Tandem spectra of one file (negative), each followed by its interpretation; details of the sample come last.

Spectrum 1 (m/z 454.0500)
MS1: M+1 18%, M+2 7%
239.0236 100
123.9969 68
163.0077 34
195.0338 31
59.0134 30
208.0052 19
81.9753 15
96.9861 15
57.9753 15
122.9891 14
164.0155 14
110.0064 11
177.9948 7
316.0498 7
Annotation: C16H16N5O7S2-; most likely C16H17N5O7S2 as [M-H]-. No structure assigned. Class: Lactams. RT 6.8 min. Energy setting: 35.
Possible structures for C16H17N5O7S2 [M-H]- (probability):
  cefotaxime, CON=C(C(=O)NC1C(=O)N2C(C(=O)O)=C(COC(C)=O)CSC12)c1csc(=N)[nH]1 0.29
  CON=C(C(=O)NC1C(=O)N2C(C(=O)O)=C(C)C(OC(C)=O)SC12)c1csc(N)n1 0.04
  CON=C(C(=O)NC1C(=O)N2C=C(C(=O)O)C(COC(C)=O)SC12)c1csc(N)n1 0.03
  CON=C(C(=O)NC1C(=O)N2C(C(=O)O)=C(COC(C)=O)SCC12)c1csc(N)n1 0.03
  other 0.61
Annotated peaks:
  m/z 316.0498 C13H10N5O3S- loss of C3H6O4S
  m/z 208.0052 C7H4N4O2S-•
  m/z 195.0338 C7H7N4OS-
  m/z 164.0155 C6H4N4S-•
  m/z 123.9969 C4H2N3S-
  m/z 122.9891 C4HN3S-•
  m/z 110.0064 C5H4NS-
  m/z 96.9861 C3HN2S-
  m/z 81.9753 C3NS-
  m/z 59.0134 C2H3O2-
  m/z 57.9753 CNS-

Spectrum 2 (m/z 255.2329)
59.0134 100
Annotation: C16H31O2-; most likely C16H32O2 as [M-H]-. No structure assigned. Class: Fatty Acyls. RT 6.9 min. Energy setting: 35.
Possible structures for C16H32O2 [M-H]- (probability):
  Palmitic acid, CCCCCCCCCCCCCCCC(=O)O 0.30
  Tetradecyl acetate, CCCCCCCCCCCCCCOC(C)=O 0.07
  other 0.63
Annotated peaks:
  m/z 59.0134 C2H3O2- loss of C14H28

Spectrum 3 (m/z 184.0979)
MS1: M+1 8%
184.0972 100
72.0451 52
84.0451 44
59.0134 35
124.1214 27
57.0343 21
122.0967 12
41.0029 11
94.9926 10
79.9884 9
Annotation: C9H14NO3-; most likely C9H15NO3 as [M-H]-. No structure assigned. RT 6.9 min. Energy setting: 35.
Annotated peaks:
  m/z 184.0972 precursor
  m/z 122.0967 C8H12N- loss of CH2O3
  m/z 84.0451 C4H6NO- loss of C5H8O2
  m/z 72.0451 C3H6NO- loss of C6H8O2
  m/z 59.0134 C2H3O2- loss of C7H11NO
  m/z 57.0343 C3H5O- loss of C6H9NO2
  m/z 41.0029 C2HO- loss of C7H13NO2

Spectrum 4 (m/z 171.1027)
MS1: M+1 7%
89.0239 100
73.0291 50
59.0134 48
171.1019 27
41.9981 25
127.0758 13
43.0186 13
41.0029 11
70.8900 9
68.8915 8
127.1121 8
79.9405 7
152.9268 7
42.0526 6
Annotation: Composition C9H15O3-; not identified further. RT 6.9 min. Energy setting: 35.
Annotated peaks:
  m/z 171.1019 precursor
  m/z 127.1121 C8H15O- loss of CO2
  m/z 127.0758 C7H11O2- loss of C2H4O
  m/z 89.0239 C3H5O3- loss of C6H10
  m/z 73.0291 C3H5O2- loss of C6H10O
  m/z 59.0134 C2H3O2- loss of C7H12O
  m/z 43.0186 C2H3O- loss of C7H12O2
  m/z 41.0029 C2HO- loss of C7H14O2

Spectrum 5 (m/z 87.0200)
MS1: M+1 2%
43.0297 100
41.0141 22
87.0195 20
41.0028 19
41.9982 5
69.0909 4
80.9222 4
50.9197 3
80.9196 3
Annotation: Composition C2H3N2O2-; not identified further. Class: Carboxylic acids and derivatives. RT 7.0 min. Energy setting: 35.
Annotated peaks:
  m/z 87.0195 precursor
  m/z 41.9982 CNO- loss of CH3NO

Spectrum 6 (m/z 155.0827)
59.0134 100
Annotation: Composition C7H11N2O2-; not identified further. RT 7.0 min. Energy setting: 35.
Annotated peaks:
  m/z 59.0134 C2H3O2- loss of C5H8N2

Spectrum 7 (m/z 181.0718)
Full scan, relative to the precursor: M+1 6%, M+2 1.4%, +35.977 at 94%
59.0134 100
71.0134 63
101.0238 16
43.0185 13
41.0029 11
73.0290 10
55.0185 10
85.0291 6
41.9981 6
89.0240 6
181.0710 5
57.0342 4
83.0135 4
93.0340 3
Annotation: Level 3: C6H14O6 | [M-H]- | Mannitol or isomer | OCC(O)C(O)C(O)C(O)CO. Class: Organooxygen compounds. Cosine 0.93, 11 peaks. RT 7.1 min. Energy setting: 35.
Annotated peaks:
  m/z 181.0710 precursor
  m/z 101.0238 C4H5O3- loss of C2H8O3
  m/z 89.0240 C3H5O3- loss of C3H8O3
  m/z 85.0291 C4H5O2- loss of C2H8O4
  m/z 83.0135 C4H3O2- loss of C2H10O4
  m/z 73.0290 C3H5O2- loss of C3H8O4
  m/z 71.0134 C3H3O2- loss of C3H10O4
  m/z 59.0134 C2H3O2- loss of C4H10O4
  m/z 57.0342 C3H5O- loss of C3H8O5
  m/z 55.0185 C3H3O- loss of C3H10O5
  m/z 43.0185 C2H3O- loss of C4H10O5
  m/z 41.0029 C2HO- loss of C4H12O5

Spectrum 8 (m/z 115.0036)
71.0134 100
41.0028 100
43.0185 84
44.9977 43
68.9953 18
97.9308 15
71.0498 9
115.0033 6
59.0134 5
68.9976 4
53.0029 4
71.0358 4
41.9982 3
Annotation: Unassigned. RT 7.2 min. Energy setting: 35.

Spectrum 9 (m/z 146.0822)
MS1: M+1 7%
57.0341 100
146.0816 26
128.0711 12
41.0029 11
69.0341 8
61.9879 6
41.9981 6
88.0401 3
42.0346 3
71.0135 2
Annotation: Composition C6H12NO3-; not identified further. RT 7.2 min. Energy setting: 35.
Annotated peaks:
  m/z 146.0816 precursor
  m/z 128.0711 C6H10NO2- loss of H2O
  m/z 69.0341 C4H5O- loss of C2H7NO2
  m/z 57.0341 C3H5O- loss of C3H7NO2
  m/z 41.9981 CNO- loss of C5H12O2
  m/z 41.0029 C2HO- loss of C4H11NO2

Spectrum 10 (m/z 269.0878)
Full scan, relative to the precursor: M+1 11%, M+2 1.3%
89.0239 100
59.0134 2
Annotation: Composition C9H17O9-; not identified further. RT 7.2 min. Energy setting: 35.
Annotated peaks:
  m/z 89.0239 C3H5O3- loss of C6H12O6

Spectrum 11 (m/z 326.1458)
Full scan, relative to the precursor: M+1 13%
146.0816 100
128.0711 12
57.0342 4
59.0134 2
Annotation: Composition C12H24NO9-; not identified further. RT 7.2 min. Energy setting: 35.
Annotated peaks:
  m/z 146.0816 C6H12NO3- loss of C6H12O6
  m/z 128.0711 C6H10NO2- loss of C6H14O7

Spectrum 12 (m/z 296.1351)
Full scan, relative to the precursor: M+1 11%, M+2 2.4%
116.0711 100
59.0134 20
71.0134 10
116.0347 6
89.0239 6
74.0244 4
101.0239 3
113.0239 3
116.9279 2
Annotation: Best ion formula, uncertain: C11H22NO8-. RT 7.2 min. Energy setting: 35.
Annotated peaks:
  m/z 116.0711 C5H10NO2- loss of C6H12O6
  m/z 116.0347 C4H6NO3- loss of C7H16O5
  m/z 89.0239 C3H5O3-
  m/z 71.0134 C3H3O2-
  m/z 59.0134 C2H3O2-

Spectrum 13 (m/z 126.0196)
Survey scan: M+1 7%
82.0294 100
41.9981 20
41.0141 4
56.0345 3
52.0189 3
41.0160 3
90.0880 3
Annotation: Composition C5H4NO3-; not identified further. RT 7.2 min. Energy setting: 35.
Annotated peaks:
  m/z 82.0294 C4H4NO- loss of CO2
  m/z 41.9981 CNO- loss of C4H4O2

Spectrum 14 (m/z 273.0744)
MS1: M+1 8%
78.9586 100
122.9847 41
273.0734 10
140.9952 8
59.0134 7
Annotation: Composition C8H18O8P-; not identified further. RT 7.3 min. Energy setting: 35.
Annotated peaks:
  m/z 273.0734 precursor
  m/z 140.9952 C2H6O5P- loss of C6H12O3
  m/z 122.9847 C2H4O4P- loss of C6H14O4
  m/z 78.9586 O3P- loss of C8H18O5
  m/z 59.0134 C2H3O2-

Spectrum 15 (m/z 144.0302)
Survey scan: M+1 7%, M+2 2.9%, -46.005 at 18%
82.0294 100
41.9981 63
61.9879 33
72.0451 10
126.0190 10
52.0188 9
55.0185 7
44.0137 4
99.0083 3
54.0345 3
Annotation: Composition C5H6NO4-; not identified further. RT 7.3 min. Energy setting: 35.
Annotated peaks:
  m/z 126.0190 C5H4NO3- loss of H2O
  m/z 82.0294 C4H4NO- loss of CH2O3
  m/z 72.0451 C3H6NO- loss of C2O3
  m/z 55.0185 C3H3O- loss of C2H3NO3
  m/z 52.0188 C3H2N- loss of C2H4O4
  m/z 41.9981 CNO- loss of C4H6O3

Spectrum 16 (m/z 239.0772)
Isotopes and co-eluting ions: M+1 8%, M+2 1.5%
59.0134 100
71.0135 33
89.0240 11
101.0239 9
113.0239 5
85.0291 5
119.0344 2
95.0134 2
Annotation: Composition C8H15O8-; not identified further. RT 7.3 min. Energy setting: 35.
Annotated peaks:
  m/z 113.0239 C5H5O3- loss of C3H10O5
  m/z 101.0239 C4H5O3- loss of C4H10O5
  m/z 89.0240 C3H5O3- loss of C5H10O5
  m/z 85.0291 C4H5O2- loss of C4H10O6
  m/z 71.0135 C3H3O2- loss of C5H12O6
  m/z 59.0134 C2H3O2- loss of C6H12O6

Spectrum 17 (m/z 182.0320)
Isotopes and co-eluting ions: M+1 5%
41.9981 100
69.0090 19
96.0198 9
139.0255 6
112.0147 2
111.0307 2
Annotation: C5H4N5O3-; most likely C5H5N5O3 as [M-H]-. No structure assigned. RT 7.4 min. Energy setting: 35.
Possible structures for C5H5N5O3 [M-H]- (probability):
  Spiroiminodihydantoin, NC1=NC2(NC(=O)NC2=O)C(=O)N1 0.23
  5-amino-3,7-dihydropurine-2,6,8-trione, NC12NC(=O)N=C1NC(=O)NC2=O 0.12
  2-amino-4-hydroxy-1,9-dihydropurine-6,8-dione, NC1=NC2(O)NC(=O)N=C2C(=O)N1 0.05
  other 0.60
Annotated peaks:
  m/z 139.0255 C4H3N4O2- loss of HNCO
  m/z 96.0198 C3H2N3O- loss of C2H2N2O2
  m/z 69.0090 C2HN2O- loss of C3H3N3O2
  m/z 41.9981 CNO- loss of C4H4N4O2

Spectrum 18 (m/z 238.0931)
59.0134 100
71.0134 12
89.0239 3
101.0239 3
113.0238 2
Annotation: Composition C8H16NO7-; not identified further. RT 7.4 min. Energy setting: 35.
Annotated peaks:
  m/z 71.0134 C3H3O2- loss of C5H13NO5
  m/z 59.0134 C2H3O2- loss of C6H13NO5

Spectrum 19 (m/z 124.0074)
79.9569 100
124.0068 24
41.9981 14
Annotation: C2H7NO3S, seen as [M-H]-; assigned to Taurine, NCCS(=O)(=O)O. Class: Organic sulfonic acids and derivatives. RT 7.4 min. Energy setting: 35.
Possible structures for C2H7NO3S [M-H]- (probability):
  Taurine, NCCS(=O)(=O)O 0.93
  other 0.07
Annotated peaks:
  m/z 124.0068 precursor
  m/z 41.9981 CNO- loss of CH6O2S

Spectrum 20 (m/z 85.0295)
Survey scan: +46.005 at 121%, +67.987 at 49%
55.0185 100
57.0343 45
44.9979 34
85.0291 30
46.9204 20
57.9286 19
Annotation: C4H5O2-; most likely C4H6O2 as [M-H]-. No structure assigned. RT 7.4 min. Energy setting: 35.
Possible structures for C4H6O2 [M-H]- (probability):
  Cyclopropane carboxylic acid, O=C(O)C1CC1 0.32
  3-methyl-2H-oxet-4-ol, CC1=C(O)OC1 0.04
  Penitricin, O=C1CC1CO 0.04
  other 0.60
Annotated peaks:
  m/z 85.0291 precursor
  m/z 57.0343 C3H5O- loss of CO
  m/z 55.0185 C3H3O- loss of CH2O
  m/z 44.9979 CHO2- loss of C3H4

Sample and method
Organism or sample type: Homo sapiens
Mass spectrometer: Thermo Orbitrap Fusion Lumos Tribrid
Study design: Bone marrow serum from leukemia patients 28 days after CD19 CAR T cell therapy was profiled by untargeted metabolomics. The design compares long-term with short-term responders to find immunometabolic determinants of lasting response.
Run details: time: day 28 after CAR T infusion; clinical group: leukemia, short-term responder to CD19 CAR T therapy; material: bone marrow serum; method: HILIC negative; treatment: CD19 CAR T cell therapy
Study: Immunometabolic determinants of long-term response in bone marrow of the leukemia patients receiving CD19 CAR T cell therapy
